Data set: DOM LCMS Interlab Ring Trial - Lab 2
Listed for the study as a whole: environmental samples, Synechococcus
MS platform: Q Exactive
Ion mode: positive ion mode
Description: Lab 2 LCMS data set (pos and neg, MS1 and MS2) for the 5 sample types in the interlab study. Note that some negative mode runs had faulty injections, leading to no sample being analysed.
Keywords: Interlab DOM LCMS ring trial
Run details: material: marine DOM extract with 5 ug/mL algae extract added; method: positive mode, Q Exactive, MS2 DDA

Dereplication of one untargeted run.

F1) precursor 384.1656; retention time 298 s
strong (>30%): 367.1382 [C18H23O8+ (NH3 lost)] 349.1277 [C18H21O7+ (H2O + NH3 lost)] 349.1654 367.1761 321.1335 [C17H21O6+ (CH5NO2 lost)] 331.1544 384.1655 [C18H26NO8+ (precursor)] 335.1129 [C17H19O7+ (CH7NO lost)] 303.1591 289.1072 [C16H17O5+ (C2H9NO3 lost)] 303.1230 [C17H19O5+ (CH7NO3 lost)] 352.1397 [C17H22NO7+ (CH4O lost)] 317.1021 [C17H17O6+ (CH9NO2 lost)] 331.1174 [C18H19O6+ (2 H2O + NH3 lost)] 275.1279 [C16H19O4+] 261.1122 [C15H17O4+]
medium (5-30%): 321.1701 307.1178 [C16H19O6+ (C2H7NO2 lost)] 271.1329 [C17H19O3+] 289.1434 [C17H21O4+ (CH5NO4 lost)] 317.1393 243.1016 [C15H15O3+] 271.0971 [C16H15O4+] 257.1174 [C16H17O3+] 215.1071 [C14H15O2+] 229.1222 [C15H17O2+] 335.1501 247.0963 [C14H15O4+] 285.1484 306.1359 366.1548 [C18H24NO7+ (H2O lost)] 245.1169 [C15H17O3+] 203.1064 [C13H15O2+] 243.1385 [C16H19O2+] 83.0493 [C5H7O+] 231.1024 [C14H15O3+]
-> The ion is C18H26NO8+.

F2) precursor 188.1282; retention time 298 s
strong (>30%): 170.1174 [C9H16NO2+ (H2O lost)] 125.0961 [C8H13O+ (CH5NO2 lost)]
medium (5-30%): 107.0858 [C8H11+ (CH7NO3 lost)] 97.1014 [C7H13+ (C2H5NO3 lost)] 135.0803 [C9H11O+ (2 H2O + NH3 lost)] 142.1227 [C8H16NO+ (CH2O2 lost)] 153.0910 [C9H13O2+ (H2O + NH3 lost)] 83.0856 [C6H11+] 124.1121 [C8H14N+ (CH2O2 + H2O lost)]
weak (<5%): 55.0545 [C4H7+] 152.1068 [C9H14NO+ (2 H2O lost)] 171.1013 [C9H15O3+ (NH3 lost)] 67.0543 [C5H7+] 79.0543 [C6H7+]
-> C9H18NO3+; most likely C9H17NO3 as [M+H]+. No structure assigned. Class: Fatty Acyls.
Structure candidates for C9H17NO3 [M+H]+, most likely first: 9-amino-9-oxononanoic acid, NC(=O)CCCCCCCC(=O)O (0.33); 8-amino-7-oxononanoic acid, CC(N)C(=O)CCCCCC(=O)O (0.07); 8-amino-2-methyl-8-oxooctanoic acid, CC(CCCCCC(N)=O)C(=O)O (0.05); other (0.55)

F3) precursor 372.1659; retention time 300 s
strong (>30%): 337.1282 [C17H21O7+ (H2O + NH3 lost)] 355.1387 [C17H23O8+ (NH3 lost)] 323.1132 [C16H19O7+ (CH7NO lost)] 277.1074 [C15H17O5+ (C2H9NO3 lost)] 309.1338 [C16H21O6+ (CH5NO2 lost)] 337.1652 305.1023 [C16H17O6+ (CH9NO2 lost)] 319.1544 291.1229 [C16H19O5+ (CH7NO3 lost)] 295.1173 [C15H19O6+ (C2H7NO2 lost)] 249.1120 [C14H17O4+] 319.1175 [C17H19O6+ (2 H2O + NH3 lost)] 231.1020 [C14H15O3+]
medium (5-30%): 259.0969 [C15H15O4+] 355.1760 217.0862 189.0910 [C12H13O2+] 263.0923 [C14H15O5+] 263.1273 [C15H19O4+] 245.0812 [C14H13O4+] 340.1414 291.1588 309.1696 259.1320 [C16H19O3+] 245.1173 [C15H17O3+] 203.1065 [C13H15O2+] 235.0972 [C13H15O4+] 273.1462 372.1701 [C17H26NO8+ (precursor)] 273.1126 [C16H17O4+ (CH9NO4 lost)] 233.1174 [C14H17O3+] 277.1437 [C16H21O4+ (CH5NO4 lost)] 109.0652 [C7H9O+] 165.0912 [C10H13O2+] 119.0856 [C9H11+] 219.1026 [C13H15O3+]
-> C17H26NO8+; most likely C17H22O8 as [M+NH4]+. No structure assigned.

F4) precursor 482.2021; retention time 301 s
strong (>30%): 447.1642 [C23H27O9+ (H2O + NH3 lost)] 465.1785 387.1451 [C21H23O7+ (C2H9NO3 lost)] 415.1382 [C22H23O8+ (CH9NO2 lost)] 429.1470 401.1602 [C22H25O7+ (CH7NO3 lost)] 433.1540 341.1398 [C20H21O5+] 369.1345 [C21H21O6+]
medium (5-30%): 419.1775 [C18H29NO10+•] 383.1496 [C22H23O6+ (CH9NO4 lost)] 405.1572 309.1131 327.1241 323.1288 [C20H19O4+] 429.2061 295.1336 397.1295 [C22H21O7+ (CH11NO3 lost)] 267.1022 464.1974 355.1540 [C21H23O5+] 373.1665 [C21H25O6+] 109.0656 [C7H9O+] 255.1029 [C16H15O3+] 373.1288 [C20H21O7+] 325.1453 [C20H21O4+] 281.1180 359.1490 [C20H23O6+] 422.1460 [C20H24NO9+ (C3H8O lost)] 351.1233 [C21H19O5+] 213.0918 [C14H13O2+] 450.1864 411.1826 313.1073 355.1192 [C20H19O6+] 299.1290 [C18H19O4+]
-> The ion is C23H32NO10+.

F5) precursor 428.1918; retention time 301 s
strong (>30%): 393.1542 [C20H25O8+ (H2O + NH3 lost)] 411.1674 361.1288 [C19H21O7+ (CH9NO2 lost)] 333.1338 [C18H21O6+ (C2H9NO3 lost)] 347.1493 [C19H23O6+ (CH7NO3 lost)] 379.1390 [C19H23O8+ (CH7NO lost)] 365.1600 [C19H25O7+ (CH5NO2 lost)] 375.1438 [C20H23O7+ (2 H2O + NH3 lost)] 315.1232 [C18H19O5+] 287.1282 [C17H19O4+]
medium (5-30%): 102.0917 343.1176 [C19H19O6+ (CH11NO3 lost)] 351.1441 [C18H23O7+ (C2H7NO2 lost)] 428.1925 [C20H30NO9+ (precursor)] 273.1125 319.1179 [C17H19O6+] 301.1075 [C17H17O5+] 329.1391 [C19H21O5+ (CH9NO4 lost)] 365.1218 301.1438 [C18H21O4+] 305.1386 [C17H21O5+] 375.1815 333.0964 [C17H17O7+ (C3H13NO2 lost)] 393.1154 269.1176 [C17H17O3+] 231.1013 [C14H15O3+] 291.1230 [C16H19O5+] 255.1029 241.1232 393.1935 347.1123 [C18H19O7+ (C2H11NO2 lost)] 297.1121 [C18H17O4+] 227.1073 [C15H15O2+] 411.1258 259.0974 259.1330 [C16H19O3+]
-> The ion is C20H30NO9+.

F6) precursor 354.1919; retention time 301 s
strong (>30%): 88.0395 [C3H6NO2+] 354.1915 [C18H28NO6+ (precursor)] 203.1065 [C13H15O2+] 337.1656 [C18H25O6+ (NH3 lost)] 175.1118 [C12H15O+] 319.1544 [C18H23O5+ (H2O + NH3 lost)]
medium (5-30%): 322.1292 337.1281 294.1704 [C16H24NO4+ (C2H4O2 lost)] 95.0858 [C7H11+] 319.1177 235.1331 [C14H19O3+] 294.1344 [C15H20NO5+ (C3H8O lost)] 336.1459 301.1436 [C18H21O4+ (2 H2O + NH3 lost)] 207.1384 [C13H19O2+] 276.1247 304.1194 262.1081 291.1228 [C16H19O5+ (C2H9NO lost)] 262.1433 [C15H20NO3+ (C3H8O3 lost)] 220.0972 [C12H14NO3+] 280.1188 [C14H18NO5+ (C4H10O lost)] 202.1220 [C13H16NO+] 133.1011 [C10H13+] 119.0859 [C9H11+] 273.1475 322.1656 [C17H24NO5+ (CH4O lost)] 59.0494 [C3H7O+] 179.1065 [C11H15O2+] 291.1591 [C17H23O4+ (CH5NO2 lost)] 234.1487 [C14H20NO2+] 305.1025 277.1073 [C15H17O5+ (C3H11NO lost)] 245.1172 [C15H17O3+] 147.0807 [C10H11O+]
-> The ion is C18H28NO6+.

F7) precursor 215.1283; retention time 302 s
strong (>30%): 165.0909 [C10H13O2+ (CH6O2 lost)] 137.0960 [C9H13O+ (C2H6O3 lost)] 99.0443 [C5H7O2+] 151.0754 [C9H11O2+ (C2H8O2 lost)] 123.0805
medium (5-30%): 119.0857 [C9H11+ (C2H8O4 lost)] 183.1014 [C10H15O3+ (CH4O lost)] 79.0543 [C6H7+] 121.0649 [C8H9O+ (C3H10O3 lost)] 95.0857 [C7H11+] 105.0702 [C8H9+] 197.1168 [C11H17O3+ (H2O lost)]
weak (<5%): 151.1114 [C10H15O+ (CH2O2 + H2O lost)]
-> The ion is C11H19O4+.

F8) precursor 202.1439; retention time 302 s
strong (>30%): 170.1174 [C9H16NO2+ (CH4O lost)] 125.0961 [C8H13O+ (C2H7NO2 lost)]
medium (5-30%): 97.1015 [C7H13+] 107.0858 [C8H11+ (C2H9NO3 lost)] 135.0804 [C9H11O+ (CH9NO2 lost)] 153.0910 [C9H13O2+ (CH7NO lost)] 142.1227 [C8H16NO+ (C2H4O2 lost)] 83.0856 [C6H11+] 124.1122 [C8H14N+ (C2H6O3 lost)] 55.0545 [C4H7+]
weak (<5%): 171.1013 [C9H15O3+ (CH5N lost)]
-> The ion is C10H20NO3+. Class: Fatty Acyls.

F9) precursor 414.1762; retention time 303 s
strong (>30%): 379.1386 [C19H23O8+ (H2O + NH3 lost)] 397.1487 [C19H25O9+ (NH3 lost)] 365.1222 [C18H21O8+ (CH7NO lost)] 319.1181 [C17H19O6+ (C2H9NO3 lost)] 351.1440 [C18H23O7+ (CH5NO2 lost)] 379.1767 347.1126 [C18H19O7+ (CH9NO2 lost)] 333.1335 [C18H21O6+ (CH7NO3 lost)] 337.1283 [C17H21O7+ (C2H7NO2 lost)] 361.1649 301.1075 [C17H17O5+] 273.1125 [C16H17O4+] 291.1229 [C16H19O5+] 259.0968 361.1271 [C19H21O7+ (2 H2O + NH3 lost)]
medium (5-30%): 301.1439 [C18H21O4+] 305.1022 [C16H17O6+] 333.1705 305.1388 [C17H21O5+] 231.1022 [C14H15O3+] 414.1750 [C19H28NO9+ (precursor)] 287.1284 [C17H19O4+] 347.1501 397.1881 319.1544 [C18H23O5+ (CH5NO4 lost)] 245.1189 287.0922 [C16H15O5+] 329.1390 315.1597 382.1494 [C18H24NO8+ (CH4O lost)] 315.1228 [C18H19O5+ (CH9NO4 lost)] 243.1025 277.1075 [C15H17O5+] 329.1018 [C18H17O6+ (CH11NO3 lost)] 323.1127 [C16H19O7+ (C3H9NO2 lost)] 217.0865 [C13H13O3+]
-> C19H28NO9+; most likely C19H24O9 as [M+NH4]+. No structure assigned.

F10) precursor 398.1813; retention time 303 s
strong (>30%): 363.1439 [C19H23O7+ (H2O + NH3 lost)] 381.1540 [C19H25O8+ (NH3 lost)] 187.0965 [C9H15O4+] 335.1494 [C18H23O6+ (CH5NO2 lost)] 317.1388 [C18H21O5+ (CH7NO3 lost)] 303.1232 [C17H19O5+ (C2H9NO3 lost)] 398.1815 [C19H28NO8+ (precursor)] 345.1333 [C19H21O6+ (2 H2O + NH3 lost)] 349.1290 [C18H21O7+ (CH7NO lost)] 331.1185 [C18H19O6+ (CH9NO2 lost)] 363.1818
medium (5-30%): 321.1340 [C17H21O6+ (C2H7NO2 lost)] 257.1176 [C16H17O3+] 89.0600 [C4H9O2+] 285.1126 [C17H17O4+] 275.1281 [C16H19O4+] 345.1705 289.1437 [C17H21O4+] 299.1282 [C18H19O4+ (CH9NO4 lost)] 229.1238 366.1601 271.1331 [C17H19O3+] 366.1129 243.1023 289.1075 [C16H17O5+] 317.1752 155.0707 [C8H11O3+] 215.1063 [C14H15O2+] 261.1126 [C15H17O4+] 381.1925 271.0968 [C16H15O4+] 380.1763 313.1075 [C18H17O5+ (CH11NO3 lost)] 367.1398 [C18H23O8+ (CH5N lost)] 189.0907 [C12H13O2+] 299.1645
-> C19H28NO8+; most likely C19H24O8 as [M+NH4]+. No structure assigned.

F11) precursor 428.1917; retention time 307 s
strong (>30%): 393.1539 [C20H25O8+ (H2O + NH3 lost)] 411.1665 [C20H27O9+ (NH3 lost)] 333.1336 [C18H21O6+ (C2H9NO3 lost)] 379.1396 [C19H23O8+ (CH7NO lost)] 375.1438 [C20H23O7+ (2 H2O + NH3 lost)] 361.1282 [C19H21O7+ (CH9NO2 lost)] 315.1230 [C18H19O5+] 347.1492 [C19H23O6+ (CH7NO3 lost)] 365.1601 [C19H25O7+ (CH5NO2 lost)] 351.1442 [C18H23O7+ (C2H7NO2 lost)] 287.1281 [C17H19O4+]
medium (5-30%): 301.1073 [C17H17O5+] 273.1123 305.1384 [C17H21O5+] 343.1177 [C19H19O6+ (CH11NO3 lost)] 319.1179 [C17H19O6+] 428.1885 [C20H30NO9+ (precursor)] 301.1432 [C18H21O4+] 255.1017 245.1171 [C15H17O3+] 329.1387 [C19H21O5+ (CH9NO4 lost)] 315.1592 [C19H23O4+] 269.1176 [C17H17O3+] 291.1229 [C16H19O5+] 333.0969 [C17H17O7+ (C3H13NO2 lost)] 227.1073 [C15H15O2+] 231.1019 [C14H15O3+] 375.1822 271.1334 [C17H19O3+] 241.1230 259.1326 [C16H19O3+] 319.1548 [C18H23O5+] 411.1254 283.0968 [C17H15O4+] 365.1215 229.1227 [C15H17O2+]
-> C20H30NO9+; most likely C20H26O9 as [M+NH4]+. No structure assigned.

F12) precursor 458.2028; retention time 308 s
strong (>30%): 423.1674 [C21H27O9+ (H2O + NH3 lost)] 391.1392 [C20H23O8+ (CH9NO2 lost)] 345.1335 [C19H21O6+] 363.1443 [C19H23O7+ (C2H9NO3 lost)] 409.1541 405.1507 377.1625 303.1232 317.1388 [C18H21O5+] 373.1284 [C20H21O7+ (CH11NO3 lost)] 441.1815 331.1183 [C18H19O6+] 299.1285 [C18H19O4+] 285.1127 395.1761 327.1230 [C19H19O5+]
medium (5-30%): 349.1287 [C18H21O7+] 313.1074 [C18H17O5+] 363.1063 [C18H19O8+ (C3H13NO2 lost)] 381.1582 257.1176 289.1078 359.1494 [C20H23O6+ (CH9NO4 lost)] 377.1157 271.1318 271.0970 231.1013 [C14H15O3+] 215.1067 [C14H15O2+] 243.1017 [C15H15O3+] 395.1235 229.0871 [C14H13O3+] 409.1087 275.1259 299.0922 335.1497 [C18H23O6+] 359.1119 [C19H19O7+ (C2H13NO3 lost)]
-> C21H32NO10+; most likely C21H28O10 as [M+NH4]+. No structure assigned.

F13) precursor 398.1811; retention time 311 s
strong (>30%): 363.1437 [C19H23O7+ (H2O + NH3 lost)] 381.1541 [C19H25O8+ (NH3 lost)] 335.1493 [C18H23O6+ (CH5NO2 lost)] 303.1231 [C17H19O5+ (C2H9NO3 lost)] 349.1287 [C18H21O7+ (CH7NO lost)] 317.1386 [C18H21O5+ (CH7NO3 lost)] 363.1818 331.1179 [C18H19O6+ (CH9NO2 lost)] 398.1810 [C19H28NO8+ (precursor)] 345.1331 [C19H21O6+ (2 H2O + NH3 lost)]
medium (5-30%): 321.1336 [C17H21O6+ (C2H7NO2 lost)] 285.1123 [C17H17O4+] 345.1704 275.1278 [C16H19O4+] 257.1178 [C16H17O3+] 289.1440 [C17H21O4+] 317.1751 215.1071 [C14H15O2+] 366.1588 289.1074 [C16H17O5+] 271.1331 [C17H19O3+] 243.1022 381.1925 229.1228 [C15H17O2+] 261.1126 [C15H17O4+] 366.1129 313.1072 [C18H17O5+ (CH11NO3 lost)] 299.1282 [C18H19O4+ (CH9NO4 lost)] 245.1179 [C15H17O3+] 243.1384 [C16H19O2+] 271.0982 380.1754 259.1331 [C16H19O3+] 303.1588 [C18H23O4+ (CH5NO4 lost)] 285.1484 [C18H21O3+] 217.1211
-> C19H28NO8+; most likely C19H24O8 as [M+NH4]+. No structure assigned.

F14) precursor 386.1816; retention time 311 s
strong (>30%): 351.1440 [C18H23O7+ (H2O + NH3 lost)] 369.1545 [C18H25O8+ (NH3 lost)] 337.1286 [C17H21O7+ (CH7NO lost)] 291.1229 [C16H19O5+ (C2H9NO3 lost)] 319.1182 [C17H19O6+ (CH9NO2 lost)] 323.1491 [C17H23O6+ (CH5NO2 lost)] 305.1385 [C17H21O5+ (CH7NO3 lost)] 273.1123 [C16H17O4+] 333.1334 [C18H21O6+ (2 H2O + NH3 lost)] 309.1339 [C16H21O6+ (C2H7NO2 lost)]
medium (5-30%): 245.1177 [C15H17O3+] 263.1280 [C15H19O4+] 231.1020 351.1811 386.1830 [C18H28NO8+ (precursor)] 259.0969 [C15H15O4+] 287.1279 [C17H19O4+ (CH9NO4 lost)] 277.1437 [C16H21O4+] 259.1325 [C16H19O3+] 249.1122 [C14H17O4+] 203.1065 [C13H15O2+] 165.0908 [C10H13O2+] 277.1071 [C15H17O5+] 333.1704 217.0869 189.0911 [C12H13O2+] 213.0915 217.1221 [C14H17O2+] 301.1078 [C17H17O5+ (CH11NO3 lost)] 291.0868 [C15H15O6+ (C3H13NO2 lost)] 229.1230 [C15H17O2+] 227.1077 [C15H15O2+] 309.0971 [C15H17O7+ (C3H11NO lost)] 323.1129 [C16H19O7+ (C2H9NO lost)] 305.1023 [C16H17O6+ (C2H11NO2 lost)] 369.1161
-> C18H28NO8+; most likely C18H24O8 as [M+NH4]+. No structure assigned.

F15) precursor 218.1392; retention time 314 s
strong (>30%): 151.0754 [C9H11O2+ (CH9NO2 lost)] 123.0805 183.1015 [C10H15O3+ (H2O + NH3 lost)]
medium (5-30%): 201.1120 [C10H17O4+ (NH3 lost)] 187.0963 [C9H15O4+ (CH5N lost)] 169.0858 [C9H13O3+ (CH7NO lost)] 105.0702 [C8H9+] 141.0909 [C8H13O2+ (C2H7NO2 lost)] 95.0858 [C7H11+]
-> The ion is C10H20NO4+.

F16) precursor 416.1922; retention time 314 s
strong (>30%): 381.1540 [C19H25O8+ (H2O + NH3 lost)] 349.1284 [C18H21O7+ (CH9NO2 lost)] 321.1340 [C17H21O6+ (C2H9NO3 lost)] 367.1387 [C18H23O8+ (CH7NO lost)] 303.1231 [C17H19O5+] 363.1439 [C19H23O7+ (2 H2O + NH3 lost)] 399.1668 [C19H27O9+ (NH3 lost)] 335.1496 [C18H23O6+ (CH7NO3 lost)] 353.1599 [C18H25O7+ (CH5NO2 lost)] 289.1072 [C16H17O5+] 339.1441 [C17H23O7+ (C2H7NO2 lost)] 331.1177 [C18H19O6+ (CH11NO3 lost)] 275.1279 [C16H19O4+] 261.1122 307.1179 [C16H19O6+] 243.1017
medium (5-30%): 335.1124 [C17H19O7+ (C2H11NO2 lost)] 279.1234 [C15H19O5+] 293.1385 [C16H21O5+] 215.1070 [C14H15O2+] 271.0966 [C16H15O4+] 321.0968 [C16H17O7+ (C3H13NO2 lost)] 219.1021 [C13H15O3+] 367.1011 285.1119 [C17H17O4+] 247.0974 257.1175 [C16H17O3+] 317.1022 [C17H17O6+ (C2H13NO3 lost)] 381.1162 317.1389 [C18H21O5+ (CH9NO4 lost)] 353.1223 [C17H21O8+ (C2H9NO lost)] 293.1023 381.1927 233.1171 [C14H17O3+] 155.0703 [C8H11O3+] 188.1430 [C13H18N+]
-> C19H30NO9+; most likely C19H26O9 as [M+NH4]+. No structure assigned.

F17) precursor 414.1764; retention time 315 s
strong (>30%): 379.1384 [C19H23O8+ (H2O + NH3 lost)] 397.1486 [C19H25O9+ (NH3 lost)] 319.1182 [C17H19O6+ (C2H9NO3 lost)] 365.1231 [C18H21O8+ (CH7NO lost)] 379.1763 351.1439 [C18H23O7+ (CH5NO2 lost)] 337.1283 [C17H21O7+ (C2H7NO2 lost)] 347.1125 [C18H19O7+ (CH9NO2 lost)] 59.0494 [C3H7O+] 361.1650 333.1337 [C18H21O6+ (CH7NO3 lost)] 301.1074 [C17H17O5+] 273.1124 [C16H17O4+] 301.1436 [C18H21O4+] 333.1705 291.1231 [C16H19O5+] 259.0970 319.1548 [C18H23O5+ (CH5NO4 lost)] 347.1498 397.1880 287.0916 [C16H15O5+] 231.1020 [C14H15O3+]
medium (5-30%): 361.1274 [C19H21O7+ (2 H2O + NH3 lost)] 305.1022 [C16H17O6+] 245.1173 [C15H17O3+] 117.0549 [C5H9O3+] 414.1711 305.1390 [C17H21O5+] 382.1497 [C18H24NO8+ (CH4O lost)] 277.1072 [C15H17O5+] 315.1599 329.1389 215.1068 [C14H15O2+] 287.1279 [C17H19O4+] 365.1611 273.1485 [C17H21O3+]
-> The ion is C19H28NO9+.

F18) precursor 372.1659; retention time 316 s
strong (>30%): 337.1282 [C17H21O7+ (H2O + NH3 lost)] 86.0966 355.1387 [C17H23O8+ (NH3 lost)] 323.1129 [C16H19O7+ (CH7NO lost)] 277.1073 [C15H17O5+ (C2H9NO3 lost)] 337.1653 309.1336 [C16H21O6+ (CH5NO2 lost)] 305.1022 [C16H17O6+ (CH9NO2 lost)] 295.1180 [C15H19O6+ (C2H7NO2 lost)] 199.1805 319.1546 231.1017 [C14H15O3+] 249.1124 [C14H17O4+] 291.1230 [C16H19O5+ (CH7NO3 lost)] 217.0861 291.1591 355.1760 259.0967 [C15H15O4+]
medium (5-30%): 319.1176 [C17H19O6+ (2 H2O + NH3 lost)] 245.0810 [C14H13O4+] 372.1688 [C17H26NO8+ (precursor)] 263.0921 [C14H15O5+] 235.0967 [C13H15O4+] 259.1331 [C16H19O3+] 305.1384 203.1064 [C13H15O2+] 277.1430 [C16H21O4+ (CH5NO4 lost)] 263.1281 [C15H19O4+] 189.0906 [C12H13O2+] 309.1693 340.1395 [C16H22NO7+ (CH4O lost)] 323.1498 245.1171 [C15H17O3+] 191.1069 [C12H15O2+] 173.0962 [C12H13O+] 227.1752
-> The ion is C17H26NO8+.
